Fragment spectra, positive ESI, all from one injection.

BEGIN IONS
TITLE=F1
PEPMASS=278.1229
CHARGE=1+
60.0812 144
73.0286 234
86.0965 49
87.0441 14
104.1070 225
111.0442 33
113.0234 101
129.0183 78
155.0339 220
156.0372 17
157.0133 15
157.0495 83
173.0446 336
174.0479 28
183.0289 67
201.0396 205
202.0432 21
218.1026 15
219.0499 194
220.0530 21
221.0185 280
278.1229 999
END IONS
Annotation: Composition C11H20NO7+; not identified further. RT = 0.3 min.
Assigned peaks: 278.1229 C11H20NO7+ (precursor); 219.0499 C8H11O7+ (loss of C3H9N); 218.1026 C9H16NO5+ (loss of C2H4O2); 201.0396 C8H9O6+ (loss of C3H11NO); 183.0289 C8H7O5+ (loss of C3H13NO2); 173.0446 C7H9O5+ (loss of C4H11NO2); 157.0495 C7H9O4+ (loss of C4H11NO3); 129.0183 C5H5O4+ (loss of C6H15NO3); 113.0234 C5H5O3+ (loss of C6H15NO4); 111.0442 C6H7O2+ (loss of C5H13NO5); 104.1070 C5H14NO+ (loss of C6H6O6); 87.0441 C4H7O2+ (loss of C7H13NO5); 86.0965 C5H12N+ (loss of C6H8O7); 73.0286 C3H5O2+; 60.0812 C3H10N+
Ranked candidates for C11H20NO7 [M]+: C[N+](C)(C)CCOC(=O)CC(O)(CC(=O)O)C(=O)O (0.30); C[N+](C)(C)CCOC(=O)C(O)(CC(=O)O)CC(=O)O (0.26); C[N+](C)(C)CCOC(=O)CC(C(=O)O)C(O)C(=O)O (0.06); C[N+](C)(C)CCOC(=O)C(O)C(CC(=O)O)C(=O)O (0.05); something else (0.33)

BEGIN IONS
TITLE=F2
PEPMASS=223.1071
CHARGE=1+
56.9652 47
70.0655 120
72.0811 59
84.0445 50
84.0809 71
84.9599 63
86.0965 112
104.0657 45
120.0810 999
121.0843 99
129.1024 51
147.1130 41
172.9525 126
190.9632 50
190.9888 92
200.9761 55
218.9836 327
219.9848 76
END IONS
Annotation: Likely formula C11H14N2O3 ([M+H]+, ion C11H15N2O3+). Likely class: Carboxylic acids and derivatives. RT = 0.7 min.
Assigned peaks: 120.0810 C8H10N+ (loss of C3H5NO3); 86.0965 C5H12N+ (loss of C6H3NO3); 84.0809 C5H10N+ (loss of C6H5NO3); 84.0445 C4H6NO+ (loss of C7H9NO2); 72.0811 C4H10N+ (loss of C7H5NO3); 70.0655 C4H8N+ (loss of C7H7NO3)

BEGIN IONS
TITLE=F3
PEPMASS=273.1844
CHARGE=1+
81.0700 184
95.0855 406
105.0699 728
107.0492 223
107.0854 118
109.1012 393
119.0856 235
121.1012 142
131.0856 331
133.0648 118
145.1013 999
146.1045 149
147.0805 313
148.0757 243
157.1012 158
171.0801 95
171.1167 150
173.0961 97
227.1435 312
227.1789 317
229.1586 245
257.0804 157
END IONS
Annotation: Composition C18H25O2+; not identified further. RT = 3.2 min.
Assigned peaks: 229.1586 C16H21O+ (loss of C2H4O); 227.1789 C17H23+ (loss of CH2O2); 227.1435 C16H19O+ (loss of C2H6O); 173.0961 C12H13O+ (loss of C6H12O); 171.1167 C13H15+ (loss of C5H10O2); 171.0801 C12H11O+ (loss of C6H14O); 157.1012 C12H13+ (loss of C6H12O2); 147.0805 C10H11O+ (loss of C8H14O); 145.1013 C11H13+ (loss of C7H12O2); 133.0648 C9H9O+ (loss of C9H16O); 131.0856 C10H11+ (loss of C8H14O2); 119.0856 C9H11+ (loss of C9H14O2); 109.1012 C8H13+ (loss of C10H12O2); 107.0854 C8H11+ (loss of C10H14O2); 107.0492 C7H7O+ (loss of C11H18O); 105.0699 C8H9+ (loss of C10H16O2); 95.0855 C7H11+ (loss of C11H14O2); 81.0700 C6H9+ (loss of C12H16O2)

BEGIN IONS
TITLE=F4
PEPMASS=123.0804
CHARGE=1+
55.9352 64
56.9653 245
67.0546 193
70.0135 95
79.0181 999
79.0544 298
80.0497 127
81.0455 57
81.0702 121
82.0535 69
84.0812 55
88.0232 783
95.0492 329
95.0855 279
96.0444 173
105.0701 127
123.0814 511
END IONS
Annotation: Likely formula C8H10O ([M+H]+, ion C8H11O+). RT = 1.6 min.
Assigned peaks: 123.0814 C8H11O+ (precursor); 105.0701 C8H9+ (loss of H2O); 95.0855 C7H11+ (loss of CO); 95.0492 C6H7O+ (loss of C2H4); 81.0702 C6H9+ (loss of C2H2O); 79.0544 C6H7+ (loss of C2H4O); 79.0181 C5H3O+ (loss of C3H8); 67.0546 C5H7+ (loss of C3H4O)

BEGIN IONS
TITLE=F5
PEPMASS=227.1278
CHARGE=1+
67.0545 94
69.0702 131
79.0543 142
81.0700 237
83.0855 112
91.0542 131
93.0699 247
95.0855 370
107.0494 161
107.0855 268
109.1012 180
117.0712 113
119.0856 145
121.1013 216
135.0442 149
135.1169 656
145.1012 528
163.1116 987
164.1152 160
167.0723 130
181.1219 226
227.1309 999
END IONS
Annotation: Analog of Dodecanedioic acid (O=C(O)CCCCCCCCCCC(=O)O); mass difference -4.0313, -H4. That gives C12H18O4 ([M+H]+). Treat the relationship as a lead only. RT = 3.4 min.
Assigned peaks: 181.1219 C11H17O2+ (loss of CH2O2); 163.1116 C11H15O+ (loss of CH2O2 + H2O); 145.1012 C11H13+ (loss of CH6O4); 135.1169 C10H15+ (loss of C2H4O4); 119.0856 C9H11+ (loss of C3H8O4); 109.1012 C8H13+ (loss of C4H6O4); 107.0855 C8H11+ (loss of C4H8O4); 107.0494 C7H7O+ (loss of C5H12O3); 95.0855 C7H11+ (loss of C5H8O4); 93.0699 C7H9+ (loss of C5H10O4); 91.0542 C7H7+ (loss of C5H12O4); 83.0855 C6H11+ (loss of C6H8O4); 81.0700 C6H9+ (loss of C6H10O4); 79.0543 C6H7+ (loss of C6H12O4); 69.0702 C5H9+ (loss of C7H10O4); 67.0545 C5H7+ (loss of C7H12O4)

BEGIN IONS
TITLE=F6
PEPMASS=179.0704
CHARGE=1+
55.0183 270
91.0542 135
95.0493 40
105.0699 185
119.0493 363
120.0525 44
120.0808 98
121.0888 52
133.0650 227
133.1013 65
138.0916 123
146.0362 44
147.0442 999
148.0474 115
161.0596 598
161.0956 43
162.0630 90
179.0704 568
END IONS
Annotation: [M+H]+, C10H10O3, COc1cc(C=CC=O)ccc1O, Coniferyl aldehyde [level 2]. Compound class: Benzenoids / Phenols. RT = 2.7 min.
Assigned peaks: 179.0704 C10H11O3+ (precursor); 161.0596 C10H9O2+ (loss of H2O); 147.0442 C9H7O2+ coumaroyl acylium; 133.0650 C9H9O+ (loss of CH2O2); 119.0493 C8H7O+ (loss of C2H4O2); 105.0699 C8H9+ (loss of C2H2O3); 95.0493 C6H7O+ (loss of C4H4O2); 91.0542 C7H7+ benzyl/tropylium; 55.0183 C3H3O+ (loss of C7H8O2)

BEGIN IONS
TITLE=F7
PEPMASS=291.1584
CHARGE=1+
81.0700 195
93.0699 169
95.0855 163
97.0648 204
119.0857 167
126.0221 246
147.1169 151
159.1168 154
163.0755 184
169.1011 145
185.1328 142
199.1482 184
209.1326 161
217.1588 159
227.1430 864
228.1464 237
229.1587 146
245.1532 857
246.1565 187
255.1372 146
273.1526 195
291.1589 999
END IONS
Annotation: Composition C17H23O4+; not identified further. RT = 2.8 min.
Assigned peaks: 291.1589 C17H23O4+ (precursor); 255.1372 C17H19O2+ (loss of 2 H2O); 245.1532 C16H21O2+ (loss of CH2O2); 229.1587 C16H21O+ (loss of CH2O3); 227.1430 C16H19O+ (loss of CH2O2 + H2O); 217.1588 C15H21O+ (loss of C2H2O3); 209.1326 C16H17+ (loss of CH6O4); 199.1482 C15H19+ (loss of C2H4O4); 185.1328 C14H17+ (loss of C3H6O4); 169.1011 C13H13+ (loss of C4H10O4); 163.0755 C10H11O2+ (loss of C7H12O2); 159.1168 C12H15+ (loss of C5H8O4); 147.1169 C11H15+ (loss of C6H8O4); 119.0857 C9H11+ (loss of C8H12O4); 97.0648 C6H9O+ (loss of C11H14O3); 95.0855 C7H11+ (loss of C10H12O4); 93.0699 C7H9+ (loss of C10H14O4); 81.0700 C6H9+

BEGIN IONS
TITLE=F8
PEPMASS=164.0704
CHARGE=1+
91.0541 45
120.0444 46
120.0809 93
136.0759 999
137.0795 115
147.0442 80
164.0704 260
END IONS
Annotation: Composition C9H10NO2+; not identified further. RT = 2.4 min.
Assigned peaks: 164.0704 C9H10NO2+ (precursor); 147.0442 C9H7O2+ (loss of NH3); 136.0759 C8H10NO+ (loss of CO); 120.0809 C8H10N+ (loss of CO2); 120.0444 C7H6NO+ (loss of C2H4O); 91.0541 C7H7+ (loss of C2H3NO2)

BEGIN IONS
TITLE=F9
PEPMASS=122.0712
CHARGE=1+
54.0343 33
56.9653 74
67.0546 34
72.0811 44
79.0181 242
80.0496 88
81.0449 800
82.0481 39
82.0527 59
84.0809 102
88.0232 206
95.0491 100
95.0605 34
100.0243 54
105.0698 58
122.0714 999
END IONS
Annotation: Composition C6H8N3+; not identified further. RT = 1.2 min.
Assigned peaks: 122.0714 C6H8N3+ (precursor); 95.0605 C5H7N2+ (loss of HCN); 81.0449 C4H5N2+ (loss of C2H3N); 80.0496 C5H6N+ (loss of CH2N2); 67.0546 C5H7+ (loss of CHN3); 54.0343 C3H4N+ (loss of C3H4N2)

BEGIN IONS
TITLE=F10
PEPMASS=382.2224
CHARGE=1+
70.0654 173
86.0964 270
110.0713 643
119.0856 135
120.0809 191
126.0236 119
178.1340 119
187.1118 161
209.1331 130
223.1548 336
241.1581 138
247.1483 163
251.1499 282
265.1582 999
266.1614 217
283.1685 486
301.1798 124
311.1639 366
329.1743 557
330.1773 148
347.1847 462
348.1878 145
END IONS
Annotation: Composition C20H32NO6+; not identified further. RT = 2.5 min.
Assigned peaks: 347.1847 C20H27O5+ (loss of H2O + NH3); 329.1743 C20H25O4+ (loss of 2 H2O + NH3); 311.1639 C20H23O3+ (loss of H9NO3); 301.1798 C19H25O3+ (loss of CH7NO3); 283.1685 C19H23O2+ (loss of CH9NO4); 265.1582 C19H21O+ (loss of CH11NO5); 251.1499 C11H23O6+ (loss of C9H9N); 247.1483 C19H19+ (loss of CH13NO6); 241.1581 C17H21O+ (loss of C3H11NO5); 223.1548 C10H23O5+ (loss of C10H9NO); 209.1331 C16H17+ (loss of C4H15NO6); 187.1118 C13H15O+ (loss of C7H17NO5); 178.1340 C12H18O+•; 119.0856 C9H11+

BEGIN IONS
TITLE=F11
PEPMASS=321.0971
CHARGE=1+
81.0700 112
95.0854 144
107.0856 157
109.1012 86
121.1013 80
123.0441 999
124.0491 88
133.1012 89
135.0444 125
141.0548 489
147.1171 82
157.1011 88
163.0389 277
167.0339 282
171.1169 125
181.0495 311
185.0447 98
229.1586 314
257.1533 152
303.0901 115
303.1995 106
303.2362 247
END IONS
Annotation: Likely formula C16H16O7 ([M+H]+, ion C16H17O7+). RT = 3.3 min.
Assigned peaks: 185.0447 C8H9O5+ (loss of C8H8O2); 181.0495 C9H9O4+ (loss of C7H8O3); 171.1169 C13H15+ (loss of C3H2O7); 167.0339 C8H7O4+ (loss of C8H10O3); 163.0389 C9H7O3+ (loss of C7H10O4); 157.1011 C12H13+ (loss of C4H4O7); 141.0548 C7H9O3+ (loss of C9H8O4); 135.0444 C8H7O2+ (loss of C8H10O5); 123.0441 C7H7O2+ (loss of C9H10O5); 109.1012 C8H13+; 107.0856 C8H11+; 95.0854 C7H11+; 81.0700 C6H9+
Ranked candidates for C16H16O7 [M+H]+: COc1cc(O)c(C(=O)C(O)Cc2ccc(O)c(O)c2)c(O)c1 (in silico) (0.12); something else (0.88)

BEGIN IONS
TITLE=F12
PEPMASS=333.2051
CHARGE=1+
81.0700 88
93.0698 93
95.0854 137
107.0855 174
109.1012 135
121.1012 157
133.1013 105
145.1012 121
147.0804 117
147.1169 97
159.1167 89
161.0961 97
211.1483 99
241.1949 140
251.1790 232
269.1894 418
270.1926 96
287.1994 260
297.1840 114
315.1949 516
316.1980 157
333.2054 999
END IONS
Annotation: Level 3: C20H28O4 | [M+H]+ | 9-hydroxy-7-(2-hydroxypropan-2-yl)-1,4a-dimethyl-2,3,4,9,10,10a-hexahydrophenanthrene-1-carboxylic acid or isomer | CC(C)(O)c1ccc2c(c1)C(O)CC1C(C)(C(=O)O)CCCC21C The spectrum does not separate it from 7beta,18-Dihydroxykaurenolide (C=C1CC23CC1CCC2C1(C)CCCC2(CO)C(=O)OC(C21)C3O). Class: Prenol lipids. RT = 2.9 min.
Assigned peaks: 333.2054 C20H29O4+ (precursor); 315.1949 C20H27O3+ (loss of H2O); 297.1840 C20H25O2+ (loss of 2 H2O); 287.1994 C19H27O2+ (loss of CH2O2); 269.1894 C19H25O+ (loss of CH2O2 + H2O); 251.1790 C19H23+ (loss of CH6O4); 241.1949 C18H25+ (loss of C2H4O4); 211.1483 C16H19+ (loss of C4H10O4); 161.0961 C11H13O+ (loss of C9H16O3); 159.1167 C12H15+ (loss of C8H14O4); 147.1169 C11H15+ (loss of C9H14O4); 147.0804 C10H11O+ (loss of C10H18O3); 145.1012 C11H13+ (loss of C9H16O4); 109.1012 C8H13+; 107.0855 C8H11+; 93.0698 C7H9+

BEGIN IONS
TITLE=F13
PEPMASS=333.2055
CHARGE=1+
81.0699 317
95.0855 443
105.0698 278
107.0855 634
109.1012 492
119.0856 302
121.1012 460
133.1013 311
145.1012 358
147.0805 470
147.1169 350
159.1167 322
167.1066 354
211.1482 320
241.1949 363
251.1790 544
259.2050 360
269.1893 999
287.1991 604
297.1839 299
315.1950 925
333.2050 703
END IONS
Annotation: Level 3: related to the [M+H]+ ion of a known compound, C=CC1(C)CC(O)C2(CCC3C(C)(C(=O)O)CCCC3(C)C2=O)C1, with -H2 (-2.0157 Da). Formula C20H28O4, [M+H]+. The link is tentative. RT = 3.3 min.
Assigned peaks: 333.2050 C20H29O4+ (precursor); 315.1950 C20H27O3+ (loss of H2O); 297.1839 C20H25O2+ (loss of 2 H2O); 287.1991 C19H27O2+ (loss of CH2O2); 269.1893 C19H25O+ (loss of CH2O2 + H2O); 251.1790 C19H23+ (loss of CH6O4); 241.1949 C18H25+ (loss of C2H4O4); 211.1482 C16H19+ (loss of C4H10O4); 167.1066 C10H15O2+ (loss of C10H14O2); 159.1167 C12H15+ (loss of C8H14O4); 147.1169 C11H15+ (loss of C9H14O4); 145.1012 C11H13+ (loss of C9H16O4); 119.0856 C9H11+; 109.1012 C8H13+; 107.0855 C8H11+; 105.0698 C8H9+

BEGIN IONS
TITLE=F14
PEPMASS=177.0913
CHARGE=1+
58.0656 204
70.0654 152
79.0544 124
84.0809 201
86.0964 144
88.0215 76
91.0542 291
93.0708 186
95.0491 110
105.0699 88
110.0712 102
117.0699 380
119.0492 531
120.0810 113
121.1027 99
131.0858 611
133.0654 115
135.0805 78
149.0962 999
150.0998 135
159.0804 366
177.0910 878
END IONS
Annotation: Precursor ion composition C11H13O2+; no structure assigned. RT = 2.2 min.
Assigned peaks: 177.0910 C11H13O2+ (precursor); 159.0804 C11H11O+ (loss of H2O); 149.0962 C10H13O+ (loss of CO); 135.0805 C9H11O+ (loss of C2H2O); 133.0654 C9H9O+ (loss of C2H4O); 131.0858 C10H11+ (loss of CH2O2); 119.0492 C8H7O+ (loss of C3H6O); 117.0699 C9H9+ (loss of C2H4O2); 105.0699 C8H9+ (loss of C3H4O2); 95.0491 C6H7O+ (loss of C5H6O); 93.0708 C7H9+ (loss of C4H4O2); 91.0542 C7H7+ (loss of C4H6O2); 79.0544 C6H7+ (loss of C5H6O2)

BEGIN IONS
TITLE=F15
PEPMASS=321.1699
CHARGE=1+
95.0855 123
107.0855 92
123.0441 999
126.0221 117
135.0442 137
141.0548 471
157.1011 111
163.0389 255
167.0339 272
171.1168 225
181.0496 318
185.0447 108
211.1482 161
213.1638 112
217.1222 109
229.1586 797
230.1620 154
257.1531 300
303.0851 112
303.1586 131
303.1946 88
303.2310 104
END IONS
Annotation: Composition C18H25O5+; not identified further. RT = 3.3 min.
Assigned peaks: 303.1586 C18H23O4+ (loss of H2O); 257.1531 C17H21O2+ (loss of CH2O2 + H2O); 229.1586 C16H21O+ (loss of C2H4O4); 217.1222 C14H17O2+ (loss of C4H8O3); 213.1638 C16H21+ (loss of C2H4O5); 211.1482 C16H19+ (loss of C2H6O5); 185.0447 C8H9O5+ (loss of C10H16); 181.0496 C9H9O4+ (loss of C9H16O); 171.1168 C13H15+ (loss of C5H10O5); 167.0339 C8H7O4+ (loss of C10H18O); 163.0389 C9H7O3+ (loss of C9H18O2); 157.1011 C12H13+ (loss of C6H12O5); 141.0548 C7H9O3+ (loss of C11H16O2); 135.0442 C8H7O2+ (loss of C10H18O3); 123.0441 C7H7O2+ (loss of C11H18O3); 107.0855 C8H11+; 95.0855 C7H11+

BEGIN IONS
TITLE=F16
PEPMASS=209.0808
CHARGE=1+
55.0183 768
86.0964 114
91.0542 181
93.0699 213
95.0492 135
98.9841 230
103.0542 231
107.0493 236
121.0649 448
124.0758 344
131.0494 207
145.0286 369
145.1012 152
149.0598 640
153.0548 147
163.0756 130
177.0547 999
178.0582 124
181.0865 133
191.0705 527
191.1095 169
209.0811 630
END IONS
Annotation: The ion is best explained as C11H13O4+. RT = 2.8 min.
Assigned peaks: 209.0811 C11H13O4+ (precursor); 191.0705 C11H11O3+ (loss of H2O); 181.0865 C10H13O3+ (loss of CO); 177.0547 C10H9O3+ (loss of CH4O); 163.0756 C10H11O2+ (loss of CH2O2); 153.0548 C8H9O3+ (loss of C3H4O); 149.0598 C9H9O2+ (loss of C2H4O2); 145.0286 C9H5O2+ (loss of C2H8O2); 131.0494 C9H7O+ (loss of C2H6O3); 121.0649 C8H9O+ (loss of C3H4O3); 107.0493 C7H7O+ (loss of C4H6O3); 103.0542 C8H7+ (loss of C3H6O4); 95.0492 C6H7O+ (loss of C5H6O3); 93.0699 C7H9+ (loss of C4H4O4); 91.0542 C7H7+ (loss of C4H6O4); 55.0183 C3H3O+ (loss of C8H10O3)

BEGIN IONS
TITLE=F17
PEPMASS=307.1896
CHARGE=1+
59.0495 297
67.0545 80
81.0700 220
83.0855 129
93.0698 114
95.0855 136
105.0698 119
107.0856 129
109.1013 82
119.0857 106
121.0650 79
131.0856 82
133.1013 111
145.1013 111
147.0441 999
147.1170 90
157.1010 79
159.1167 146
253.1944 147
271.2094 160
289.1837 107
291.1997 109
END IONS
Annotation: Composition C18H27O4+; not identified further. RT = 2.9 min.
Assigned peaks: 159.1167 C12H15+ (loss of C6H12O4); 157.1010 C12H13+ (loss of C6H14O4); 147.1170 C11H15+ (loss of C7H12O4); 147.0441 C9H7O2+ (loss of C9H20O2); 145.1013 C11H13+ (loss of C7H14O4); 131.0856 C10H11+ (loss of C8H16O4); 121.0650 C8H9O+ (loss of C10H18O3); 119.0857 C9H11+ (loss of C9H16O4); 109.1013 C8H13+ (loss of C10H14O4); 107.0856 C8H11+; 105.0698 C8H9+; 95.0855 C7H11+; 93.0698 C7H9+; 83.0855 C6H11+; 81.0700 C6H9+; 67.0545 C5H7+; 59.0495 C3H7O+

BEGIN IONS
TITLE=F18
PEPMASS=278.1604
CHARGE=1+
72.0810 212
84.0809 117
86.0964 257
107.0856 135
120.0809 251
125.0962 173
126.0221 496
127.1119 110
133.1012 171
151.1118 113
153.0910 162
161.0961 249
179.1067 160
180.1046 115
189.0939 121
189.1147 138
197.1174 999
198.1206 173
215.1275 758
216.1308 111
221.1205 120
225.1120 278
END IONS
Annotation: Composition C12H24NO6+; not identified further. RT = 2.6 min.
Assigned peaks: 225.1120 C12H17O4+ (loss of 2 H2O + NH3); 215.1275 C11H19O4+ (loss of CH5NO2); 197.1174 C11H17O3+ (loss of CH7NO3); 189.1147 C12H15NO+•; 179.1067 C11H15O2+ (loss of CH9NO4); 161.0961 C11H13O+ (loss of CH11NO5); 153.0910 C9H13O2+ (loss of C3H11NO4); 151.1118 C10H15O+ (loss of C2H9NO5); 127.1119 C8H15O+ (loss of C4H9NO5); 125.0962 C8H13O+ (loss of C4H11NO5); 107.0856 C8H11+ (loss of C4H13NO6)

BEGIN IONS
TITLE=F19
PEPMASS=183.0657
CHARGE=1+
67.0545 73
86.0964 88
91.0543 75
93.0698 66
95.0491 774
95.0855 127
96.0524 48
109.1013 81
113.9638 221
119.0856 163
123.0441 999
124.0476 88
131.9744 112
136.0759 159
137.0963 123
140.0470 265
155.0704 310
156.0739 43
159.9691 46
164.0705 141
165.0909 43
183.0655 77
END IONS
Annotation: Likely formula C9H10O4 ([M+H]+, ion C9H11O4+). RT = 2.4 min.
Assigned peaks: 183.0655 C9H11O4+ (precursor); 155.0704 C8H11O3+ (loss of CO); 140.0470 C7H8O3+•; 123.0441 C7H7O2+ (loss of C2H4O2); 95.0855 C7H11+ (loss of C2O4); 95.0491 C6H7O+ (loss of C3H4O3); 93.0698 C7H9+ (loss of C2H2O4); 91.0543 C7H7+ (loss of C2H4O4); 67.0545 C5H7+ (loss of C4H4O4)
Ranked candidates for C9H10O4 [M+H]+: Syringaldehyde, COc1cc(C=O)cc(OC)c1O (0.27); 5-hydroxy-2,4-dimethoxybenzaldehyde, COc1cc(OC)c(C=O)cc1O (0.03); 4-hydroxy-2,5-dimethoxybenzaldehyde, COc1cc(C=O)c(OC)cc1O (0.03); something else (0.67)

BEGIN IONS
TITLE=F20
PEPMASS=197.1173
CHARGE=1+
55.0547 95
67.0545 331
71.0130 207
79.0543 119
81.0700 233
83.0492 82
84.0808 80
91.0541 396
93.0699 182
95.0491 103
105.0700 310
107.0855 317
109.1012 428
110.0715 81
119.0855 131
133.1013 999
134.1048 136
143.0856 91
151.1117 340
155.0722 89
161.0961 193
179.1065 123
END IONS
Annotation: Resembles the [M+H-H2O]+ spectrum of 3-hydroxy-4-decenoic acid (CCCCCC=CC(O)CC(=O)O, m/z 169.1223); the precursor differs by +CO. That gives C11H17O3+. The scaffold is a hypothesis. RT = 2.5 min.
Assigned peaks: 179.1065 C11H15O2+ (loss of H2O); 161.0961 C11H13O+ (loss of 2 H2O); 151.1117 C10H15O+ (loss of CH2O2); 109.1012 C8H13+ (loss of C3H4O3); 107.0855 C8H11+ (loss of C3H6O3); 105.0700 C8H9+ (loss of C3H8O3); 95.0491 C6H7O+ (loss of C5H10O2); 93.0699 C7H9+ (loss of C4H8O3); 91.0541 C7H7+ (loss of C4H10O3); 83.0492 C5H7O+ (loss of C6H10O2); 81.0700 C6H9+ (loss of C5H8O3); 79.0543 C6H7+ (loss of C5H10O3); 67.0545 C5H7+ (loss of C6H10O3); 55.0547 C4H7+ (loss of C7H10O3)

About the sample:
Source: Mus musculus
Acquired on: Q-Exactive
Preparation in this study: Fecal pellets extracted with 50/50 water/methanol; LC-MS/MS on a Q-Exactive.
Setting: In chamber
Medium: high-fat diet
Time: collection 5
Material: feces
Extract: 50/50 water/methanol
Genotype: LDLR knockout
Cage: 9
Dose: 4 weeks
Latitude and longitude as deposited: 32.84 N, 117.26 W
Treatment: intermittent hypoxia (IHH)
Project: Mouse Fecal Metabolites
Keywords: Mouse, Fecal, Feces
